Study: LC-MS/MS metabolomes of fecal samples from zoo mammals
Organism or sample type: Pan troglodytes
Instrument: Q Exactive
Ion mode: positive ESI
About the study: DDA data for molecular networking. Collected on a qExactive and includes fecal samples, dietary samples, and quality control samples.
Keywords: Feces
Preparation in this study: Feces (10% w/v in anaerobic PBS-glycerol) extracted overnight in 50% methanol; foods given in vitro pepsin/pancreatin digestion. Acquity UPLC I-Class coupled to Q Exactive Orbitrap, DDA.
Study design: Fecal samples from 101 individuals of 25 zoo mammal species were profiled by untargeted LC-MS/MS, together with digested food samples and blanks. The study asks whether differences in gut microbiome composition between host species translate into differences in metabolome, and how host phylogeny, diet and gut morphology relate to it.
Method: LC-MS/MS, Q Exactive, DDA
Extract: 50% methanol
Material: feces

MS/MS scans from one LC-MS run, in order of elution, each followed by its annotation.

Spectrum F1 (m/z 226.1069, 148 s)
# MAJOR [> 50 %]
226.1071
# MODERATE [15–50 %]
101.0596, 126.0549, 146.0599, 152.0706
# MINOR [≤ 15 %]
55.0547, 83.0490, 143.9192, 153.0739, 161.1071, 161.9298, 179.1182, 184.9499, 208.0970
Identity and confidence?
Ion formula C11H16NO4+; adduct and structure open. Estimated probability 0.97.
Peak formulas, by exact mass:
  55.0547 C4H7+
  83.0490 C5H7O+
  101.0596 C5H9O2+
  126.0549 C6H8NO2+
  146.0599 C9H8NO+ loss of C2H8O3
  152.0706 C8H10NO2+ loss of C3H6O2
  208.0970 C11H14NO3+ loss of H2O
  226.1071 C11H16NO4+ (precursor)

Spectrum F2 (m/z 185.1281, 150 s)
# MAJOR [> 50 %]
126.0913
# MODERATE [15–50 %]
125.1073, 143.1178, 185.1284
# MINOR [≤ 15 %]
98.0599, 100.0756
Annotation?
Ion formula C9H17N2O2+; adduct and structure open. Estimated probability 1.00.
Peak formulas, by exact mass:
  100.0756 C5H10NO+ loss of C4H7NO
  125.1073 C7H13N2+ loss of C2H4O2
  126.0913 C7H12NO+ loss of C2H5NO
  143.1178 C7H15N2O+ loss of C2H2O
  185.1284 C9H17N2O2+ (precursor)

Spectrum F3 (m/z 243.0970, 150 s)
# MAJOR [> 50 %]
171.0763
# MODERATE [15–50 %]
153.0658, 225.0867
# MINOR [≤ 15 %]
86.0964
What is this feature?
Ion formula C10H15N2O5+; adduct and structure open. Estimated probability 0.94.
Peak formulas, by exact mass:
  153.0658 C7H9N2O2+ loss of C3H6O3
  171.0763 C7H11N2O3+ loss of C3H4O2
  225.0867 C10H13N2O4+ loss of H2O

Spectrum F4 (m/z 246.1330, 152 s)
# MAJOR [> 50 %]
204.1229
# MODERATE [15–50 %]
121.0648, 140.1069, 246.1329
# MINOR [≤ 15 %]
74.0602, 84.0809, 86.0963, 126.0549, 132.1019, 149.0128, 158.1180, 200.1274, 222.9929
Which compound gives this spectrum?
Likely formula C11H19NO5 ([M+H]+, ion C11H20NO5+). Estimated probability 0.87.
Peak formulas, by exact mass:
  74.0602 C3H8NO+
  86.0963 C5H12N+
  121.0648 C8H9O+
  126.0549 C6H8NO2+
  132.1019 C6H14NO2+
  140.1069 C8H14NO+
  158.1180 C8H16NO2+ loss of C3H4O3
  200.1274 C10H18NO3+ loss of CH2O2
  204.1229 C9H18NO4+ loss of C2H2O
  246.1329 C11H20NO5+ (precursor)

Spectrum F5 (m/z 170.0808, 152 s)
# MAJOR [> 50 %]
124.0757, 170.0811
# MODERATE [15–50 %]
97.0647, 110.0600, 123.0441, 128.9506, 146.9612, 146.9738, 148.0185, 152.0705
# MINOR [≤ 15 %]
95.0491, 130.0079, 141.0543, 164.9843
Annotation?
Ion formula C8H12NO3+; adduct and structure open. Estimated probability 0.98.
Peak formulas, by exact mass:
  95.0491 C6H7O+ loss of C2H5NO2
  97.0647 C6H9O+ loss of C2H3NO2
  110.0600 C6H8NO+ loss of C2H4O2
  123.0441 C7H7O2+ loss of CH5NO
  124.0757 C7H10NO+ loss of CH2O2
  141.0543 C7H9O3+ loss of CH3N
  152.0705 C8H10NO2+ loss of H2O
  170.0811 C8H12NO3+ (precursor)

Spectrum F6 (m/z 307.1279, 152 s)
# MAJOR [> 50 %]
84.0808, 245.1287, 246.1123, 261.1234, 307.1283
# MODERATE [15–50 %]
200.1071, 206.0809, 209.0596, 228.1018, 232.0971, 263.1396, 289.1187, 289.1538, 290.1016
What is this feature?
Likely formula C15H18N2O5 ([M+H]+, ion C15H19N2O5+). Estimated probability 0.82.
Peak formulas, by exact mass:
  84.0808 C5H10N+
  200.1071 C13H14NO+
  206.0809 C11H12NO3+
  209.0596 C14H9O2+ loss of CH10N2O3
  228.1018 C14H14NO2+ loss of CH5NO3
  232.0971 C13H14NO3+ loss of C2H5NO2
  245.1287 C14H17N2O2+ loss of CH2O3
  246.1123 C14H16NO3+ loss of CH3NO2
  261.1234 C14H17N2O3+ loss of CH2O2
  263.1396 C14H19N2O3+ loss of CO2
  289.1187 C15H17N2O4+ loss of H2O
  290.1016 C15H16NO5+ loss of NH3
  307.1283 C15H19N2O5+ (precursor)

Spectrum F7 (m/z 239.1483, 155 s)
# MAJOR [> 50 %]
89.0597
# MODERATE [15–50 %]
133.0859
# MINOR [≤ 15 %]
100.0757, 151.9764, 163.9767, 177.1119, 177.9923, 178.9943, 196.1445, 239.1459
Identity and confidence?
Ion formula C10H23O6+; adduct and structure open. May be an in-source fragment. Estimated probability 1.00.
Peak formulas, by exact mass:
  89.0597 C4H9O2+
  133.0859 C6H13O3+

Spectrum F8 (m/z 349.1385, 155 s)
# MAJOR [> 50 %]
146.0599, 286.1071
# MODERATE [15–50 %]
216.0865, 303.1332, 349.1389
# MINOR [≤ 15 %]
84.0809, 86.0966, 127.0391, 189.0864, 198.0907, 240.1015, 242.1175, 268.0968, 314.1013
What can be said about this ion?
Likely formula C17H20N2O6 ([M+H]+, ion C17H21N2O6+). Estimated probability 0.95.
Peak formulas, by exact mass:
  84.0809 C5H10N+
  86.0966 C5H12N+
  127.0391 C6H7O3+
  146.0599 C9H8NO+
  189.0864 C7H13N2O4+
  198.0907 C13H12NO+
  216.0865 C9H14NO5+
  240.1015 C15H14NO2+
  242.1175 C15H16NO2+
  268.0968 C16H14NO3+ loss of CH7NO3
  286.1071 C16H16NO4+ loss of CH5NO2
  303.1332 C16H19N2O4+ loss of CH2O2
  314.1013 C17H16NO5+ loss of H2O + NH3
  349.1389 C17H21N2O6+ (precursor)
